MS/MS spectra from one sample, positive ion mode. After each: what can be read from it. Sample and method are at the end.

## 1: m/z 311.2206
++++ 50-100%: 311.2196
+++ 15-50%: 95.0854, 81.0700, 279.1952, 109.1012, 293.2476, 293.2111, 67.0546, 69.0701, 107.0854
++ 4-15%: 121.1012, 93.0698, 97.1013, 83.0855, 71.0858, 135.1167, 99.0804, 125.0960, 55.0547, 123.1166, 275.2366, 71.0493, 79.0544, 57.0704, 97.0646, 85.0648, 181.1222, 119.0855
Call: Level 4: C18H31O4+. Retention time: 5.9 min.
Assigned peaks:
55.0547 C4H7+
57.0704 C4H9+
67.0546 C5H7+
69.0701 C5H9+
71.0493 C4H7O+
71.0858 C5H11+
79.0544 C6H7+
81.0700 C6H9+
83.0855 C6H11+
85.0648 C5H9O+
93.0698 C7H9+
95.0854 C7H11+
97.0646 C6H9O+
97.1013 C7H13+
99.0804 C6H11O+
107.0854 C8H11+
109.1012 C8H13+
119.0855 C9H11+
121.1012 C9H13+
123.1166 C9H15+
125.0960 C8H13O+
135.1167 C10H15+
181.1222 C11H17O2+
279.1952 C17H27O3+ (CH4O lost)
293.2111 C18H29O3+ (H2O lost)
311.2196 precursor

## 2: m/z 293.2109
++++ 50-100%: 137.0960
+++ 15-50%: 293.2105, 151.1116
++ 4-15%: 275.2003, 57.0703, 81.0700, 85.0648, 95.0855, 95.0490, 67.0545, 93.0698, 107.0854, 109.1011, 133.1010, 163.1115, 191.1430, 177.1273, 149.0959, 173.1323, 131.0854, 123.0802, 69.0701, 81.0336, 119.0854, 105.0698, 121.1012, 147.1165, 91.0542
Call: The ion is C18H29O3+. Retention time: 5.7 min.
Assigned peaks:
57.0703 C4H9+
67.0545 C5H7+
69.0701 C5H9+
81.0336 C5H5O+
81.0700 C6H9+
85.0648 C5H9O+
91.0542 C7H7+
93.0698 C7H9+
95.0490 C6H7O+
95.0855 C7H11+
105.0698 C8H9+
107.0854 C8H11+
109.1011 C8H13+
119.0854 C9H11+
121.1012 C9H13+
123.0802 C8H11O+
131.0854 C10H11+
133.1010 C10H13+
137.0960 C9H13O+
147.1165 C11H15+
149.0959 C10H13O+
151.1116 C10H15O+
163.1115 C11H15O+
173.1323 C13H17+
177.1273 C12H17O+
191.1430 C13H19O+
275.2003 C18H27O2+ (H2O lost)
293.2105 precursor

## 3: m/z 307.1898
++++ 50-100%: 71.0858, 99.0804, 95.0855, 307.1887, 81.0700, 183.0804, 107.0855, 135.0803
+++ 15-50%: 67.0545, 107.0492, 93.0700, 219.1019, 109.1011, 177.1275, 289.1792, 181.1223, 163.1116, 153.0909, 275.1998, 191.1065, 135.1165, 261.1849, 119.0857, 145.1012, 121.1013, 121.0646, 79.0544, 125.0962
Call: Ion formula probably C18H27O4+. Retention time: 5.7 min.
Assigned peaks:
67.0545 C5H7+
71.0858 C5H11+
79.0544 C6H7+
81.0700 C6H9+
93.0700 C7H9+
95.0855 C7H11+
99.0804 C6H11O+
107.0492 C7H7O+
107.0855 C8H11+
109.1011 C8H13+
119.0857 C9H11+
121.0646 C8H9O+
121.1013 C9H13+
125.0962 C8H13O+
135.0803 C9H11O+
135.1165 C10H15+
145.1012 C11H13+
153.0909 C9H13O2+
163.1116 C11H15O+
177.1275 C12H17O+
181.1223 C11H17O2+
191.1065 C12H15O2+
219.1019 C13H15O3+ (C5H12O lost)
261.1849 C17H25O2+ (CH2O2 lost)
289.1792 C18H25O3+ (H2O lost)
307.1887 precursor

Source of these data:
Source given for the study: environmental samples
Acquired on: Q Exactive
Method: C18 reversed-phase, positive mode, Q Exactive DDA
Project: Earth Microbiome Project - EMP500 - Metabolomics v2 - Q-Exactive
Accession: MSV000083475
